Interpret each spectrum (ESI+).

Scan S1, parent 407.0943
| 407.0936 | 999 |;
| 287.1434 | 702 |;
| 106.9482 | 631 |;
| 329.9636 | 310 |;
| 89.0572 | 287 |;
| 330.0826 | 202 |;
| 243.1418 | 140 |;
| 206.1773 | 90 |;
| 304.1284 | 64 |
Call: No annotation. Eluted at 4.2 min.

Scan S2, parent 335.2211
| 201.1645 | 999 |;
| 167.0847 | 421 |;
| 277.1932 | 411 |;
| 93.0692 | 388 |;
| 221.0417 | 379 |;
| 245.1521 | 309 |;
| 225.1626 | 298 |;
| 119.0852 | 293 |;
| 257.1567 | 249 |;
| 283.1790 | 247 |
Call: Composition C20H31O4+; not identified further. (p = 0.98). Eluted at 7.2 min.
Peak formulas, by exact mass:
m/z 93.0692 C7H9+
m/z 119.0852 C9H11+
m/z 167.0847 C13H11+
m/z 201.1645 C15H21+
m/z 225.1626 C17H21+
m/z 245.1521 C16H21O2+ (C4H10O2 lost)

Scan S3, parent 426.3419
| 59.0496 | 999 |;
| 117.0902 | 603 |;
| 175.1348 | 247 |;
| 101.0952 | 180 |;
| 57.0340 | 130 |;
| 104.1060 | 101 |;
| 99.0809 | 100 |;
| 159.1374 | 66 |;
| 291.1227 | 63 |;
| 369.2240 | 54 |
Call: Composition C21H48NO7+; not identified further. Class: Organooxygen compounds. (p = 0.99). Eluted at 6.9 min.
Peak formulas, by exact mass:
m/z 57.0340 C3H5O+
m/z 59.0496 C3H7O+
m/z 99.0809 C6H11O+
m/z 101.0952 C6H13O+
m/z 117.0902 C6H13O2+
m/z 159.1374 C9H19O2+
m/z 175.1348 C12H17N+•

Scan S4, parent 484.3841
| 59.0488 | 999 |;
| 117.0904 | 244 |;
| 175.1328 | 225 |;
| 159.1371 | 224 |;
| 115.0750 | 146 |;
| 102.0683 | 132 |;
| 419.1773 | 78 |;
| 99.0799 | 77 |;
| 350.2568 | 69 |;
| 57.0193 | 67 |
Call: C24H54NO8+; most likely C24H50O8 as [M+NH4]+. No structure assigned. Class: Organooxygen compounds. (p = 0.91). Eluted at 7.8 min.
Peak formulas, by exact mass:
m/z 59.0488 C3H7O+
m/z 99.0799 C6H11O+
m/z 115.0750 C6H11O2+
m/z 117.0904 C6H13O2+
m/z 159.1371 C9H19O2+
m/z 175.1328 C9H19O3+
Possible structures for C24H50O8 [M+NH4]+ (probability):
CCCOC(C)COC(C)COC(C)COC(C)COC(C)COC(C)COC(C)CO, p=33%
CC(O)COC(C)COC(C)COC(C)COC(C)COC(C)COC(C)COC(C)C (in silico), p=13%
other, p=54%

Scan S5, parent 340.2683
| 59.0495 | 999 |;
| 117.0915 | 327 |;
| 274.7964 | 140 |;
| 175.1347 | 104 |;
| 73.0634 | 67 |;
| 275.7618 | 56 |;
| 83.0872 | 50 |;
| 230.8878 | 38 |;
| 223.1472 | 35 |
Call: C16H38NO6+; most likely C16H34O6 as [M+NH4]+. No structure assigned. Class: Organooxygen compounds. (p = 0.96). Eluted at 3.2 min.
Peak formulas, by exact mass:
m/z 59.0495 C3H7O+
m/z 117.0915 C6H13O2+
m/z 175.1347 C12H17N+•
Possible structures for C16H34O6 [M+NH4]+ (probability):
COCC(C)OCC(C)OCC(C)OCC(C)OCC(C)O, p=10%
COC(C)COC(C)COC(C)COC(C)COC(C)CO, p=10%
other, p=80%

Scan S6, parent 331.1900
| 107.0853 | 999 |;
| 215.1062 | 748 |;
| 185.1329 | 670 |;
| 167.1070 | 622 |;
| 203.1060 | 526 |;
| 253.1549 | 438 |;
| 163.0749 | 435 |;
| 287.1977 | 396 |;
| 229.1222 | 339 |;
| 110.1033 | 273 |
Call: C20H27O4+; most likely C20H26O4 as [M+H]+. No structure assigned. (p = 0.80). Eluted at 6.7 min.
Peak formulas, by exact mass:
m/z 107.0853 C8H11+
m/z 163.0749 C10H11O2+
m/z 167.1070 C10H15O2+
m/z 185.1329 C14H17+
m/z 203.1060 C13H15O2+
m/z 215.1062 C14H15O2+
m/z 229.1222 C15H17O2+
Possible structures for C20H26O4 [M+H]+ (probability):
Carnosol, CC(C)c1cc2c(c(O)c1O)C13CCCC(C)(C)C1CC2OC3=O, p=11%
CC1C2=CC(=O)OC2=CC2C1CCC1C(C)(C(=O)O)CCCC21C, p=5%
CC(C)C1=CC(=O)C2=C(CCC3C(C)(C(=O)O)CCCC23C)C1=O, p=5%
C=C1CCC2C(C)(C(=O)O)CCCC2(C)C1C=C1OC(=O)C=C1C, p=4%
other, p=75%

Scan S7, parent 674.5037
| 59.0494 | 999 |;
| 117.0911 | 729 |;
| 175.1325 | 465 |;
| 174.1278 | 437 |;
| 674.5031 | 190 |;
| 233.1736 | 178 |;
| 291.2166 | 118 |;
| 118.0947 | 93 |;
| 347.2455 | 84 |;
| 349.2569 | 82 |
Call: Composition C33H72NO12+; not identified further. Class: Organooxygen compounds. (p = 0.99). Eluted at 7.4 min.
Peak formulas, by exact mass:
m/z 59.0494 C3H7O+
m/z 117.0911 C6H13O2+
m/z 174.1278 C12H16N+
m/z 175.1325 C9H19O3+
m/z 233.1736 C12H25O4+
m/z 291.2166 C15H31O5+
m/z 349.2569 C18H37O6+
m/z 674.5031 C33H72NO12+ (precursor)

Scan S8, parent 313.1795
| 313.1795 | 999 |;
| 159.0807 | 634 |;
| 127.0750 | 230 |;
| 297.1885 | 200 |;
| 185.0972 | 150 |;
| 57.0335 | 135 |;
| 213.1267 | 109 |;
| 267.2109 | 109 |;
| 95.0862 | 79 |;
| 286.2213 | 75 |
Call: Composition C20H25O3+; not identified further. (p = 0.92). Eluted at 5.4 min.
Peak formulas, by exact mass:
m/z 57.0335 C3H5O+
m/z 95.0862 C7H11+
m/z 127.0750 C7H11O2+
m/z 159.0807 C11H11O+
m/z 213.1267 C15H17O+
m/z 313.1795 C20H25O3+ (precursor)

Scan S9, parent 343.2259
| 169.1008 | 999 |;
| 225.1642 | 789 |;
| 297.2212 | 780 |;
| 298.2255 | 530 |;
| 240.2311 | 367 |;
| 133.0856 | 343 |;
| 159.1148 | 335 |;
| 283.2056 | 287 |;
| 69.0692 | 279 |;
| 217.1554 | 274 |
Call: Composition C22H31O3+; not identified further. (p = 0.99). Eluted at 6.5 min.
Peak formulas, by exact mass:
m/z 69.0692 C5H9+
m/z 169.1008 C13H13+
m/z 225.1642 C17H21+
m/z 283.2056 C20H27O+ (C2H4O2 lost)
m/z 297.2212 C21H29O+ (CH2O2 lost)

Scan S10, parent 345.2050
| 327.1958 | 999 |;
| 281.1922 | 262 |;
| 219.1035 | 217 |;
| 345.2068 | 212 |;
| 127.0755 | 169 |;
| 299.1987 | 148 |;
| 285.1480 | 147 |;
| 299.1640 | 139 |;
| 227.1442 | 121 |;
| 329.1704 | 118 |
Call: C21H29O4+; most likely C21H28O4 as [M+H]+. No structure assigned. (p = 0.91). Eluted at 6.1 min.
Peak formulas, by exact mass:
m/z 127.0755 C7H11O2+
m/z 227.1442 C16H19O+
m/z 285.1480 C18H21O3+ (C3H8O lost)
m/z 299.1640 C19H23O3+ (C2H6O lost)
m/z 299.1987 C20H27O2+ (CH2O2 lost)
m/z 327.1958 C21H27O3+ (H2O lost)
m/z 345.2068 C21H29O4+ (precursor)
Possible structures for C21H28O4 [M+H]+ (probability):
21-hydroxypregn-4-ene-3,11,20-trione, CC12CCC(=O)C=C1CCC1C2C(=O)CC2(C)C(C(=O)CO)CCC12, p=46%
other, p=54%

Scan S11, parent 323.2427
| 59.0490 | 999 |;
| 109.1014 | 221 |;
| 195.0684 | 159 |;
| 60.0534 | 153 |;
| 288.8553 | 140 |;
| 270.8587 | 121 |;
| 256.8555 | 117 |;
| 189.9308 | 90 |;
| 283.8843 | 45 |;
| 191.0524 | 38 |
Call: Composition C16H35O6+; not identified further. Another ion of the same compound would help confirm this. (p = 0.95). Eluted at 3.2 min.
Peak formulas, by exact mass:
m/z 59.0490 C3H7O+
m/z 109.1014 C8H13+

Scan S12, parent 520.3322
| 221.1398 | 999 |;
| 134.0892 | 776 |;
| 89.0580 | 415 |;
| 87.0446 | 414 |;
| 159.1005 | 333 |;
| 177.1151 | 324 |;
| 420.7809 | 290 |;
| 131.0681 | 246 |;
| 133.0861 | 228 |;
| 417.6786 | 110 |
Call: Composition C22H50NO12+; not identified further. Class: Organooxygen compounds. (p = 0.98). Eluted at 1.8 min.
Peak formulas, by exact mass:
m/z 87.0446 C4H7O2+
m/z 133.0861 C6H13O3+
m/z 159.1005 C8H15O3+
m/z 177.1151 C11H15NO+•
m/z 221.1398 C13H19NO2+•

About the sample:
Acquired on: 6545 Q-TOF LC/MS
Study design: Prefractions and HPLC fractions from four Tolypocladium fungal species were analysed by LC-MS and molecular networking to find peptaibols and related peptides such as tolypocladamide. The runs include methanol blanks and successive fractionation steps of T. inflatum.
This injection: run type: blank
Title: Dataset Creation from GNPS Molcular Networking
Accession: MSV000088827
